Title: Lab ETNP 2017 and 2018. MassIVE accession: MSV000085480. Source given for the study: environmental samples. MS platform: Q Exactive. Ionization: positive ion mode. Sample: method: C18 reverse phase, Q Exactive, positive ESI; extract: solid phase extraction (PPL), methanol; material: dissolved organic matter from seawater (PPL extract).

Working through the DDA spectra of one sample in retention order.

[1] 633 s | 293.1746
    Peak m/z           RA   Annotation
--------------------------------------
     85.0649           27
    135.0804           48    C9H11O+
    163.0755          121  C10H11O2+
    191.1432           37
    219.1382          999  C14H19O2+
    233.1537           90  C15H21O2+
    261.1485          188  C16H21O3+
    278.1299           92
    293.1774          227 C17H25O4+ (precursor)
Assignment: Ion formula C17H25O4+; adduct and structure open.

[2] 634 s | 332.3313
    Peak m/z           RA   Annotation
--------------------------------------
     91.0543          414      C7H7+
     95.0856           14
    109.1011            9
    119.0857           10
    155.1069            9
    237.1634           11
    240.2687          252   C16H34N+
    300.2022            9
    332.3311          999 C23H42N+ (precursor)
Assignment: [M]+ of C23H42N: Benzyl-dimethyl-tetradecylammonium, CCCCCCCCCCCCCC[N+](C)(C)Cc1ccccc1, or an isomer much like it. Class: Benzene and substituted derivatives.
Structure candidates for C23H42N [M]+, most likely first: Benzyl-dimethyl-tetradecylammonium, CCCCCCCCCCCCCC[N+](C)(C)Cc1ccccc1 0.97; none of these 0.03

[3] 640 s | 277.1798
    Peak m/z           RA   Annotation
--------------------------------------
     79.0545           30
     81.0701          124      C6H9+
     93.0700           30
     95.0856           51     C7H11+
    105.0700           20
    107.0855           37
    109.0649           64     C7H9O+
    109.1013           26
    111.0441          121    C6H7O2+
    119.0856           28
    121.1012           42     C9H13+
    125.0598           30
    133.1013           43    C10H13+
    135.0805           27
    135.1169           49    C10H15+
    137.0598          999    C8H9O2+
    147.1169           56    C11H15+
    149.0963           43   C10H13O+
    151.0755           29
    157.1014           24
    161.0963           70   C11H13O+
    161.1325           23
    163.1120           30
    165.0912           23
    171.1170           21
    175.1118           56   C12H15O+
    179.1071           21
    203.1796           65    C15H23+
    213.1640           29
    231.1746           76   C16H23O+
    249.1853           45  C16H25O2+
    277.1798           99 C17H25O3+ (precursor)
Assignment: Ion formula C17H25O3+; adduct and structure open.

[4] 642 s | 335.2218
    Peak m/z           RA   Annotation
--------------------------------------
     81.0701           24
     85.0649           51     C5H9O+
     93.0698           21
     95.0856           35
    107.0857           25
    109.1013           26
    119.0855           30
    121.1011           22
    133.1010           26
    135.0802           21
    137.0598           33
    145.1009           24
    159.1171           21
    165.1279           25
    173.1327           21
    179.1067           35
    205.1225           81  C13H17O2+
    219.1382          999  C14H19O2+
    285.1841           23
    303.1958          101  C19H27O3+
    335.2208           56 C20H31O4+ (precursor)
Assignment: Ion formula C20H31O4+; adduct and structure open.

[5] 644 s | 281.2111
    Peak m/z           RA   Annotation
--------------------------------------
     79.0544          210      C6H7+
     81.0701          489      C6H9+
     91.0543          193      C7H7+
     93.0699          514      C7H9+
     95.0856          422     C7H11+
     97.0648          200     C6H9O+
    105.0699          489      C8H9+
    107.0855          441     C8H11+
    109.0648          111     C7H9O+
    109.1012          210     C8H13+
    119.0856          447     C9H11+
    121.1012          331     C9H13+
    123.0806          113    C8H11O+
    123.1169          128     C9H15+
    131.0856          118    C10H11+
    133.1012          518    C10H13+
    135.0804          159    C9H11O+
    135.1169          192    C10H15+
    139.0753          233   C8H11O2+
    145.1014          121    C11H13+
    147.0805          322   C10H11O+
    147.1168          339    C11H15+
    149.0964          129   C10H13O+
    161.0962          373
    161.1326          140    C12H17+
    171.1169          158
    175.1116          121
    189.1638          717    C14H21+
    203.1433          111   C14H19O+
    207.1744          201   C14H23O+
    213.1639          181    C16H21+
    221.1902          234   C15H25O+
    231.1744          344   C16H23O+
    249.1287          217
    249.1849          999  C16H25O2+
    281.2140          418 C17H29O3+ (precursor)
Assignment: Ion formula C17H29O3+; adduct and structure open.

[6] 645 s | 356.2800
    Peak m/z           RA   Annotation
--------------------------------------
     79.0544          123      C6H7+
     81.0700          387      C6H9+
     83.0857          193     C6H11+
     85.0649           81     C5H9O+
     88.1121          141    C5H14N+
     91.0542           96      C7H7+
     93.0699          250      C7H9+
     95.0855          394     C7H11+
     97.0648          131     C6H9O+
     97.1012          134     C7H13+
    105.0699           80      C8H9+
    107.0855          173     C8H11+
    108.0807           78    C7H10N+
    109.1012          151     C8H13+
    111.0804           71    C7H11O+
    114.0913           70   C6H12NO+
    119.0856          102     C9H11+
    121.1012          164     C9H13+
    126.0913           79   C7H12NO+
    133.1012           85    C10H13+
    135.1168          163    C10H15+
    145.1012           69    C11H13+
    149.1325          123    C11H17+
    154.1226           91   C9H16NO+
    156.1384          154   C9H18NO+
    159.1169           88    C12H15+
    168.1384           95  C10H18NO+
    170.1540          123  C10H20NO+
    182.1539           80  C11H20NO+
    184.1697          102  C11H22NO+
    200.1279           98 C10H18NO3+
    214.1435           92 C11H20NO3+
    228.1595           76 C12H22NO3+
    292.2267          354 C18H30NO2+
    324.2532          318 C19H34NO3+
    356.2797          999 C20H38NO4+ (precursor)
Assignment: Ion formula C20H38NO4+; adduct and structure open.

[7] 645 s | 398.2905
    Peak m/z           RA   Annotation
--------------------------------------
     79.0544           60      C6H7+
     81.0700          117      C6H9+
     93.0701           93      C7H9+
     95.0856          169     C7H11+
    105.0699           71      C8H9+
    107.0855          119     C8H11+
    109.1013          135     C8H13+
    119.0855          104     C9H11+
    121.1012          103     C9H13+
    123.0805          384    C8H11O+
    133.1012           82    C10H13+
    135.1168           57    C10H15+
    145.1012           64    C11H13+
    147.1169           58    C11H15+
    161.1327           63    C12H17+
    169.1011           85    C13H13+
    179.1432          143   C12H19O+
    183.1167           68    C14H15+
    187.1480           61    C14H19+
    205.1588           78   C14H21O+
    207.1380          664  C13H19O2+
    233.1534           69
    239.1795           70
    253.1948           64    C19H25+
    257.1901          105
    271.2057          191   C19H27O+
    275.1996          183
    281.1901          136   C20H25O+
    289.2156          151  C19H29O2+
    299.2003          619  C20H27O2+
    303.2324           82  C20H31O2+
    317.2111          999  C20H29O3+
    331.2270          146  C21H31O3+
    335.2214          183  C20H31O4+
    349.2377          607  C21H33O4+
    357.1477           67
Assignment: Likely formula C22H36O5 ([M+NH4]+, ion C22H40NO5+).

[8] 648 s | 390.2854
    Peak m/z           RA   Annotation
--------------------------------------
     79.0544           26
     81.0700           73      C6H9+
     83.0493          152     C5H7O+
     83.0856           33
     91.0541           27
     93.0698           56      C7H9+
     95.0854           63     C7H11+
     97.0648          115     C6H9O+
     97.1011           54     C7H13+
    101.0598          211    C5H9O2+
    107.0855           70     C8H11+
    109.1013           42     C8H13+
    111.0441          999    C6H7O2+
    111.0803           28
    115.0754          497   C6H11O2+
    119.0857           47     C9H11+
    121.1010           63     C9H13+
    125.0962           28
    129.0546          520    C6H9O3+
    133.1008           29
    137.0963           54    C9H13O+
    139.1116           82    C9H15O+
    143.0703          594   C7H11O3+
    147.0651          143   C6H11O4+
    147.1166           30
    161.0810          795   C7H13O4+
    163.1482          215    C12H19+
    171.1378           58  C10H19O2+
    181.1588          189   C12H21O+
    193.1223           43  C12H17O2+
    213.1850          176  C13H25O2+
    231.1946           30
    309.2062           89  C18H29O4+
    327.2163           63  C18H31O5+
    341.2344           62
    359.2431           94  C19H35O6+
Assignment: Likely formula C20H36O6 ([M+NH4]+, ion C20H40NO6+). Class: Fatty Acyls.

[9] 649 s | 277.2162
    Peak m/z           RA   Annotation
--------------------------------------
     81.0699          255      C6H9+
     87.0442          106    C4H7O2+
     91.0544          104      C7H7+
     93.0698          147      C7H9+
     95.0856          337     C7H11+
    105.0698          230      C8H9+
    107.0855          180     C8H11+
    109.1010          171     C8H13+
    115.0389          102
    119.0855          261     C9H11+
    121.1011          205     C9H13+
    123.0806           91    C8H11O+
    129.0702          143     C10H9+
    131.0857           90    C10H11+
    133.1010          259    C10H13+
    135.1173          142    C10H15+
    137.1325           95    C10H17+
    143.0856           98    C11H11+
    147.1169          324    C11H15+
    157.1013          272
    161.1328          167    C12H17+
    171.1177          144
    175.1121           91   C12H15O+
    175.1485          111    C13H19+
    185.1325           92
    193.1224           88  C12H17O2+
    193.1586          154   C13H21O+
    203.1429          116   C14H19O+
    217.1587           93   C15H21O+
    231.2108          377    C17H27+
    241.1953          348    C18H25+
    245.1172          104
    245.1540          102
    249.2213          393   C17H29O+
    259.2054          468   C18H27O+
    277.2162          999 C18H29O2+ (precursor)
Assignment: Ion formula C18H29O2+; adduct and structure open.

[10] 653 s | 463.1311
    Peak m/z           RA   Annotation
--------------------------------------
     91.0574          197    C4H11S+
    149.0448           86
    167.0554          203
    223.0638          586
    225.0430          662
    227.0222          139
    266.9986           30
    268.9781           38
    281.0505          130 C16H11NO2S+•
    283.0301          124 C15H9NO3S+•
    285.0093          156
    297.0821           49 C20H10FN2+
    299.0612          999 C16H13NO3S+•
    303.0197           21 C15H6F3N2S+
    355.0699          156
    359.0285           43 C17H9F2N2O3S+
Assignment: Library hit: CC1CN(c2ccc(OC(F)(F)F)cc2)CC(C)N1S(=O)(=O)c1cccc2c1CC(C(=O)O)C2; C23H25F3N2O5S; [M+H-2H2O]+. Stereochemistry is not determined.

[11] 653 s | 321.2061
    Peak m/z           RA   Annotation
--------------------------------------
     79.0544          147      C6H7+
     81.0701          179      C6H9+
     93.0701          102      C7H9+
     95.0855          208     C7H11+
     97.0649          169     C6H9O+
    107.0856          172     C8H11+
    109.1013          169     C8H13+
    111.0805          389    C7H11O+
    119.0857          145     C9H11+
    121.1014          127     C9H13+
    125.0962           92    C8H13O+
    133.1011          129    C10H13+
    135.0804          138    C9H11O+
    135.1167          100    C10H15+
    137.0964          127    C9H13O+
    143.0703          528   C7H11O3+
    145.1019           95    C11H13+
    147.1169          108    C11H15+
    149.0968           87   C10H13O+
    153.0912          179   C9H13O2+
    157.0866           83   C8H13O3+
    163.0755          160  C10H11O2+
    163.1120           89   C11H15O+
    165.0909          119  C10H13O2+
    173.1326           84    C13H17+
    175.0969          154   C8H15O4+
    177.0901           84  C11H13O2+
    179.1069          121  C11H15O2+
    191.1067          823  C12H15O2+
    233.1536           94  C15H21O2+
    243.1743          386   C17H23O+
    261.1858          146  C17H25O2+
    271.1701           83  C18H23O2+
    289.1799          999  C18H25O3+
    289.2148          105
    321.2068          993 C19H29O4+ (precursor)
Assignment: Likely formula C19H28O4 ([M+H]+, ion C19H29O4+).

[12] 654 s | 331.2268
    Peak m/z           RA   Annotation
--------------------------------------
     79.0544          101      C6H7+
     81.0702          168      C6H9+
     83.0493          999     C5H7O+
     91.0543          166      C7H7+
     93.0699          259      C7H9+
     95.0491           84     C6H7O+
     95.0855          178     C7H11+
    105.0700          155      C8H9+
    107.0856          180     C8H11+
    117.0699          128      C9H9+
    119.0858          216     C9H11+
    121.1011          198     C9H13+
    123.1167           88     C9H15+
    131.0855          183    C10H11+
    133.1014          212    C10H13+
    135.0806          107    C9H11O+
    135.1166           84    C10H15+
    143.0855          110    C11H11+
    145.1008          165    C11H13+
    147.1171          139    C11H15+
    157.1016          146    C12H13+
    159.1171          194    C12H15+
    161.0958          120   C11H13O+
    171.1173           92    C13H15+
    173.1315          117
    183.1172          130    C14H15+
    185.1327          118    C14H17+
    187.1123          101   C13H15O+
    187.1481           91    C14H19+
    189.0907           96  C12H13O2+
    197.1327          187    C15H17+
    215.1424          134   C15H19O+
    281.1895          194   C20H25O+
    299.1998          404  C20H27O2+
    313.2167          120  C21H29O2+
    331.2269          601 C21H31O3+ (precursor)
Assignment: Ion formula C21H31O3+; adduct and structure open.

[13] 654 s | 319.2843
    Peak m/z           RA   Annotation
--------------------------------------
     85.1013          223     C6H13+
     89.0598          999
     97.1012           24     C7H13+
    107.0703           59   C4H11O3+
    133.0859          192
    151.0966          293   C6H15O4+
Assignment: [M+H]+ of C18H38O4. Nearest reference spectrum Triethylene Glycol Monododecyl Ether, CCCCCCCCCCCCOCCOCCOCCO; the fit is partial, so an isomer is as likely. Chain, branch and double-bond positions are not determined.

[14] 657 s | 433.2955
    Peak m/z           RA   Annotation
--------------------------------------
     75.0446           63    C3H7O2+
     79.0546          112      C6H7+
     81.0701          229      C6H9+
     83.0493          303     C5H7O+
     85.0647          110     C5H9O+
     91.0543           72      C7H7+
     93.0699          243      C7H9+
     95.0854          348     C7H11+
     97.0649          170     C6H9O+
    105.0697          176      C8H9+
    107.0858          168     C8H11+
    109.0647          125     C7H9O+
    109.1012          145     C8H13+
    111.0807          105    C7H11O+
    119.0858          250     C9H11+
    121.1013          226     C9H13+
    125.0599          166    C7H9O2+
    131.0858          165    C10H11+
    133.1009          275    C10H13+
    135.0805          167    C9H11O+
    135.1170          211    C10H15+
    137.0962          131    C9H13O+
    143.0704          999   C7H11O3+
    145.1012          194    C11H13+
    147.0809           63   C10H11O+
    147.1169          135    C11H15+
    149.0959          133   C10H13O+
    157.1013          151    C12H13+
    159.1172          189    C12H15+
    161.0964           74   C11H13O+
    163.1122           64   C11H15O+
    173.1329          151    C13H17+
    175.1483          135    C13H19+
    183.1167           66    C14H15+
    199.1485          120    C15H19+
    321.1134           61
Assignment: Ion formula C26H41O5+; adduct and structure open.

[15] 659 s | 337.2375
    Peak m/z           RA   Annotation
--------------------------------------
     81.0701           96      C6H9+
     93.0698           31
     95.0856           91     C7H11+
    107.0855           52     C8H11+
    109.0650           37
    109.1013           61     C8H13+
    111.0441          131    C6H7O2+
    119.0855           36
    121.1013           48     C9H13+
    125.0598           53    C7H9O2+
    133.1013           45    C10H13+
    135.1167           30
    137.0598          999    C8H9O2+
    147.1169           58    C11H15+
    149.0962           42   C10H13O+
    149.1325           51    C11H17+
    151.0757           30
    159.1170           32
    161.0963           70   C11H13O+
    161.1325           60    C12H17+
    163.1115           43   C11H15O+
    163.1482           35
    165.0911           40
    175.1118           65   C12H15O+
    175.1482           47    C13H19+
    179.1069           41  C11H15O2+
    189.1278           34
    193.1223           51  C12H17O2+
    203.1433           28
    231.2112           69    C17H27+
    241.1954           58    C18H25+
    259.2055          127   C18H27O+
    269.1896           38
    277.2163          135  C18H29O2+
    305.2109          744  C19H29O3+
    323.2215          235  C19H31O4+
Assignment: Ion formula C20H33O4+; adduct and structure open.

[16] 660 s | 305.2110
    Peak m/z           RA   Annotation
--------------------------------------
     81.0701          211      C6H9+
     93.0700           78      C7H9+
     95.0855          187     C7H11+
    105.0700           52      C8H9+
    107.0851           98     C8H11+
    109.0649          101     C7H9O+
    109.1014          138     C8H13+
    111.0443          148    C6H7O2+
    119.0856           66     C9H11+
    121.1012           90     C9H13+
    123.0805           32
    123.1170           85     C9H15+
    125.0594           75    C7H9O2+
    133.1011          102    C10H13+
    135.0808           80    C9H11O+
    135.1173           52    C10H15+
    137.0598          999    C8H9O2+
    137.1325           58    C10H17+
    147.1169           95    C11H15+
    149.0963          108   C10H13O+
    149.1326           90    C11H17+
    151.1115           52   C10H15O+
    157.1014           55    C12H13+
    159.1170           72    C12H15+
    161.0962           87   C11H13O+
    161.1329           66    C12H17+
    163.1118           69   C11H15O+
    173.1334           31
    175.1120           78   C12H15O+
    175.1479           51    C13H19+
    177.1275           85   C12H17O+
    231.2104           60    C17H27+
    259.2050           61   C18H27O+
    273.1847           58  C18H25O2+
    277.2162           64  C18H29O2+
    305.2107          414 C19H29O3+ (precursor)
Assignment: Ion formula C19H29O3+; adduct and structure open. Possibly an in-source product of 15.

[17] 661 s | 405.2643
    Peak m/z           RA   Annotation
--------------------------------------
     81.0701          217      C6H9+
     85.0649          114     C5H9O+
     91.0540          266      C7H7+
     93.0699          150      C7H9+
     95.0493          160     C6H7O+
     95.0856          243     C7H11+
    105.0697          116      C8H9+
    107.0856          187     C8H11+
    109.0648          118     C7H9O+
    109.1012          720     C8H13+
    113.0964          202    C7H13O+
    119.0855          202     C9H11+
    121.1013          148     C9H13+
    123.0803          112    C8H11O+
    123.1169          114     C9H15+
    127.0753          111   C7H11O2+
    127.1118          999    C8H15O+
    131.0858          131    C10H11+
    133.1010          194    C10H13+
    135.1168           90    C10H15+
    145.1011           93    C11H13+
    147.1161          162    C11H15+
    149.0235          740    C8H5O3+
    149.0962           96   C10H13O+
    159.1170           92    C12H15+
    161.0965          113   C11H13O+
    167.0854          477    C13H11+
    169.1015          114    C13H13+
    171.1167          114    C13H15+
    175.1123          107   C12H15O+
    189.1279          107   C13H17O+
    219.1012          107  C13H15O3+
    219.1377          119  C14H19O2+
    341.2125          179  C22H29O3+
    373.2374          297  C23H33O4+
    405.2622          335 C24H37O5+ (precursor)
Assignment: Likely formula C24H36O5 ([M+H]+, ion C24H37O5+).

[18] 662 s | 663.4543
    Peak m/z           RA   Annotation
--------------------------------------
    147.1169           21
    327.0776          254
    383.1408          377 C22H24O4P+
    439.2033          615 C26H32O4P+
    495.2658          999 C30H40O4P+
    551.3285          505 C34H48O4P+
    607.3911          274 C38H56O4P+
    663.4547           65 C42H64O4P+ (precursor)
Assignment: Tris(2,4-di-tert-butylphenyl)phosphate, C42H63O4P, [M+H]+, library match (level 2). SMILES CC(C)(C)c1ccc(OP(=O)(Oc2ccc(C(C)(C)C)cc2C(C)(C)C)Oc2ccc(C(C)(C)C)cc2C(C)(C)C)c(C(C)(C)C)c1 Isomers are not excluded. Belongs to Organic acids and derivatives / Organic phosphoric acids and derivatives.
